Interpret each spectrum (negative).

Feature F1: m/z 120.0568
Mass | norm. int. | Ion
120.0569 | 100 | C6H6N3- (precursor)
41.0145 | 8 | 
65.0146 | 7 | C3HN2-
79.0303 | 5 | C4H3N2-
77.9697 | 5 | 
41.9986 | 4 | 
93.0094 | 3 | 
66.0097 | 2 | 
Interpretation: Ion C6H6N3-, likely [M-H]- of C6H7N3; structure open. RT = 84 s Collision energy 77.
Structure candidates for C6H7N3 [M-H]-, most likely first: 0.07 2,5-dimethyl-1H-imidazole-4-carbonitrile, Cc1nc(C#N)c(C)[nH]1; 0.06 3,5-dimethyl-1H-pyrazole-4-carbonitrile, Cc1n[nH]c(C)c1C#N; 0.87 other

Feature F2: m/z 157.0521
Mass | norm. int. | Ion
130.0412 | 100 | C7H4N3-
157.0520 | 81 | C8H5N4- (precursor)
115.0303 | 63 | 
65.0148 | 45 | C3HN2-
59.0141 | 42 | 
112.9221 | 15 | 
89.0146 | 15 | 
94.1249 | 10 | 
63.9639 | 10 | 
58.0788 | 9 | 
Interpretation: Ion C8H5N4-, likely [M-H]- of C8H6N4; structure open. RT = 84 s Collision energy 77.
Structure candidates for C8H6N4 [M-H]-, most likely first: 0.05 [3-(cyanoamino)phenyl]cyanamide, N#CNc1cccc(NC#N)c1; 0.05 [2-(cyanoamino)phenyl]cyanamide, N#CNc1ccccc1NC#N; 0.05 quinoxaline-2,3-diimine, N=C1N=c2ccccc2=NC1=N; 0.04 [4-(cyanoamino)phenyl]cyanamide, N#CNc1ccc(NC#N)cc1; 0.81 other

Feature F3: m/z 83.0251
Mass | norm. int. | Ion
83.0252 | 100 | C3H3N2O- (precursor)
41.0146 | 44 | 
40.0067 | 10 | 
68.0017 | 8 | C2N2O-•
41.9986 | 3 | CNO-
Interpretation: Ion C3H3N2O-, likely [M-H]- of C3H4N2O; structure open. RT = 85 s Collision energy 77.
Structure candidates for C3H4N2O [M-H]-, most likely first: 0.43 N-cyanoacetamide, CC(=O)NC#N; 0.57 other

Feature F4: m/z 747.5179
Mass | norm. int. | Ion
281.2486 | 100 | C18H33O2-
255.2330 | 40 | C16H31O2-
78.9591 | 24 | O3P-
152.9959 | 11 | C3H6O5P-
747.5179 | 5 | C40H76O10P- (precursor)
171.0065 | 4 | 
253.2168 | 3 | 
483.2723 | 2 | 
267.2328 | 2 | 
Interpretation: Head-group and chain ions give phosphatidylglycerol (or its isomer BMP): PG 16:0_18:1, C40H77O10P, [M-H]-. RT = 85 s Collision energy 77.

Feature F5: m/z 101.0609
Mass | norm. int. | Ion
101.0610 | 100 | C5H9O2- (precursor)
73.0297 | 13 | C3H5O2-
59.0139 | 9 | C2H3O2-
83.9309 | 7 | 
41.9985 | 5 | 
57.9936 | 4 | 
57.0098 | 3 | 
95.9948 | 3 | 
Interpretation: Ion C5H9O2-, likely [M-H]- of C5H10O2; structure open. RT = 85 s Collision energy 77.
Structure candidates for C5H10O2 [M-H]-, most likely first: 0.22 Pivalic acid, CC(C)(C)C(=O)O; 0.14 2-methylbutanoate, CCC(C)C(=O)O; 0.08 2-methylcyclobutane-1,1-diol, CC1CCC1(O)O; 0.07 Ethyl propionate, CCOC(=O)CC; 0.49 other

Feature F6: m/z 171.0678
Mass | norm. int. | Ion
171.0680 | 100 | C9H7N4- (precursor)
65.0145 | 44 | C3HN2-
144.0566 | 35 | C8H6N3-
129.0463 | 26 | C8H5N2-
105.0461 | 24 | C6H5N2-
130.0411 | 20 | C7H4N3-
41.0145 | 15 | 
127.1135 | 11 | 
61.0782 | 9 | 
Interpretation: The ion is C9H7N4-. RT = 85 s Collision energy 77.

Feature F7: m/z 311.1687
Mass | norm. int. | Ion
311.1691 | 100 | C17H27O3S- (precursor)
79.9575 | 20 | 
183.0123 | 15 | C8H7O3S-
119.0504 | 7 | C8H7O-
184.0202 | 6 | C8H8O3S-•
274.8810 | 3 | 
93.0348 | 1 | C6H5O-
197.0279 | 1 | C9H9O3S-
292.8911 | 1 | 
198.0366 | 1 | 
80.9653 | 1 | 
Interpretation: Ion C17H27O3S-, likely [M-H]- of C17H28O3S; structure open. Likely class: Benzene and substituted derivatives. RT = 86 s Collision energy 77.
Structure candidates for C17H28O3S [M-H]-, most likely first: 0.14 4-undecan-3-ylbenzenesulfonic acid, CCCCCCCCC(CC)c1ccc(S(=O)(=O)O)cc1; 0.08 4-undecan-2-ylbenzenesulfonic acid, CCCCCCCCCC(C)c1ccc(S(=O)(=O)O)cc1; 0.78 other

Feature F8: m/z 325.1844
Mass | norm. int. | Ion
325.1849 | 100 | C18H29O3S- (precursor)
79.9575 | 26 | 
183.0125 | 20 | C8H7O3S-
119.0503 | 11 | C8H7O-
184.0195 | 6 | C8H8O3S-•
197.0282 | 1 | C9H9O3S-
93.0347 | 1 | C6H5O-
198.0369 | 1 | 
80.9652 | 1 | 
170.0044 | 1 | 
Interpretation: Ion C18H29O3S-, likely [M-H]- of C18H30O3S; structure open. Likely class: Benzene and substituted derivatives. RT = 86 s Collision energy 77.
Structure candidates for C18H30O3S [M-H]-, most likely first: 0.14 4-dodecan-3-ylbenzenesulfonic acid, CCCCCCCCCC(CC)c1ccc(S(=O)(=O)O)cc1; 0.05 2-dodecan-3-ylbenzenesulfonic acid, CCCCCCCCCC(CC)c1ccccc1S(=O)(=O)O; 0.05 4-dodecan-2-ylbenzenesulfonic acid, CCCCCCCCCCC(C)c1ccc(S(=O)(=O)O)cc1; 0.76 other

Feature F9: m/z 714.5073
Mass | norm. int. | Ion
253.2173 | 100 | C16H29O2-
281.2486 | 48 | C18H33O2-
78.9591 | 19 | O3P-
267.2330 | 16 | C17H31O2-
140.0120 | 6 | C2H7NO4P-
196.0381 | 3 | 
279.2328 | 2 | 
255.2330 | 2 | 
478.2965 | 2 | 
Interpretation: Lipid: PE 34:2 (C39H74NO8P, [M-H]-). Sum composition; the individual chains are not resolved. RT = 86 s Collision energy 77.

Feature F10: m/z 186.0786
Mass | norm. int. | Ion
121.0523 | 100 | C5H5N4-
186.0785 | 44 | C9H8N5- (precursor)
65.0146 | 41 | C3HN2-
144.0568 | 39 | C8H6N3-
159.0676 | 37 | C8H7N4-
125.0976 | 22 | 
66.0098 | 22 | 
132.0566 | 17 | C7H6N3-
71.0785 | 16 | 
Interpretation: The ion is C9H8N5-. RT = 86 s Collision energy 77.

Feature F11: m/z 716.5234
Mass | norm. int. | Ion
281.2487 | 100 | C18H33O2-
255.2330 | 37 | C16H31O2-
78.9591 | 13 | O3P-
253.2174 | 5 | C16H29O2-
140.0119 | 5 | C2H7NO4P-
196.0382 | 3 | 
267.2328 | 3 | 
452.2793 | 2 | 
Interpretation: Head-group and chain ions give phosphatidylethanolamine: PE 16:0_18:1, C39H76NO8P, [M-H]-. RT = 87 s Collision energy 77.

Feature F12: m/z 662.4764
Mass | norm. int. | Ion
227.2018 | 100 | C14H27O2-
255.2331 | 34 | C16H31O2-
78.9591 | 15 | O3P-
140.0119 | 5 | C2H7NO4P-
241.2176 | 3 | 
196.0381 | 2 | 
Interpretation: Head-group and chain ions give phosphatidylethanolamine: PE 14:0_16:0, C35H70NO8P, [M-H]-. RT = 87 s Collision energy 77.

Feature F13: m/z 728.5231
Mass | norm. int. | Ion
267.2331 | 100 | C17H31O2-
281.2487 | 46 | C18H33O2-
78.9591 | 18 | O3P-
140.0119 | 6 | C2H7NO4P-
253.2171 | 6 | C16H29O2-
295.2636 | 4 | 
196.0387 | 3 | 
478.2951 | 2 | 
Interpretation: phosphatidylethanolamine; PE 17:1_18:1; C40H76NO8P; [M-H]-. RT = 87 s Collision energy 77.

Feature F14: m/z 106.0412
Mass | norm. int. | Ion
106.0413 | 100 | C5H4N3- (precursor)
41.0146 | 86 | 
65.0146 | 12 | C3HN2-
64.0194 | 10 | C4H2N-
64.0069 | 2 | 
Interpretation: Ion C5H4N3-, likely [M-H]- of C5H5N3; structure open. RT = 87 s Collision energy 77.
Structure candidates for C5H5N3 [M-H]-, most likely first: 0.11 5-ethynyl-1H-imidazol-2-amine, C#Cc1cnc(N)[nH]1; 0.04 CC(CC#N)=NC#N (in silico); 0.85 other

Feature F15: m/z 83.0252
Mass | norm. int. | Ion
83.0252 | 100 | C3H3N2O- (precursor)
41.0146 | 43 | 
40.0067 | 8 | 
68.0017 | 7 | C2N2O-•
41.9985 | 2 | CNO-
Interpretation: Ion C3H3N2O-, likely [M-H]- of C3H4N2O; structure open. RT = 88 s Collision energy 77.
Structure candidates for C3H4N2O [M-H]-, most likely first: 0.43 N-cyanoacetamide, CC(=O)NC#N; 0.57 other

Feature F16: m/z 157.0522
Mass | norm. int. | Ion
130.0414 | 100 | C7H4N3-
157.0522 | 84 | C8H5N4- (precursor)
115.0306 | 45 | 
65.0147 | 42 | C3HN2-
89.0148 | 24 | 
59.0141 | 23 | 
91.0304 | 21 | C5H3N2-
112.9224 | 12 | 
41.0147 | 11 | 
116.0259 | 10 | 
92.0258 | 8 | C4H2N3-
92.0096 | 7 | 
74.0960 | 6 | 
50.0372 | 6 | 
40.9616 | 6 | 
Interpretation: Ion C8H5N4-, likely [M-H]- of C8H6N4; structure open. RT = 88 s Collision energy 77.
Structure candidates for C8H6N4 [M-H]-, most likely first: 0.34 [3-(cyanoamino)phenyl]cyanamide, N#CNc1cccc(NC#N)c1; 0.11 1H-benzimidazol-2-ylcyanamide, N#CNc1nc2ccccc2[nH]1; 0.04 2-amino-3H-benzimidazole-5-carbonitrile, N#Cc1ccc2nc(N)[nH]c2c1; 0.04 [2-(cyanoamino)phenyl]cyanamide, N#CNc1ccccc1NC#N; 0.47 other

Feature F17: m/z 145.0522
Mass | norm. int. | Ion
118.0413 | 100 | C6H4N3-
145.0521 | 43 | C7H5N4- (precursor)
65.0147 | 14 | C3HN2-
77.0150 | 12 | C4HN2-
52.0195 | 8 | C3H2N-
64.0197 | 8 | C4H2N-
50.0038 | 6 | C3N-
130.0285 | 4 | 
42.9675 | 3 | 
Interpretation: Ion C7H5N4-, likely [M-H]- of C7H6N4; structure open. RT = 88 s Collision energy 77.

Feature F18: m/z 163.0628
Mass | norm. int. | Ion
121.0521 | 100 | C5H5N4-
163.0630 | 25 | C7H7N4O- (precursor)
91.0555 | 15 | 
82.0413 | 15 | C3H4N3-
136.0523 | 11 | C6H6N3O-
41.0147 | 10 | 
41.9987 | 9 | CNO-
65.0148 | 8 | C3HN2-
95.0615 | 6 | C5H7N2-
Interpretation: Ion C7H7N4O-, likely [M-H]- of C7H8N4O; structure open. RT = 88 s Collision energy 77.
Structure candidates for C7H8N4O [M-H]-, most likely first: 0.14 2,5-dimethyl-1H-[1,2,4]triazolo[1,5-a]pyrimidin-7-one, Cc1cc(=O)n2[nH]c(C)nc2n1; 0.03 2-amino-5-methyl-6H-pyrazolo[1,5-a]pyrimidin-7-one, CC1=Nc2cc(N)nn2C(=O)C1; 0.83 other

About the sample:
Species: Escherichia coli
Instrument: Thermo Orbitrap Exploris 240
Treatment: untreated growth control
Material: bacterial cell pellet
Time: 2 h
Strain: clinical isolate
Sample: timepoint: 2h
Title: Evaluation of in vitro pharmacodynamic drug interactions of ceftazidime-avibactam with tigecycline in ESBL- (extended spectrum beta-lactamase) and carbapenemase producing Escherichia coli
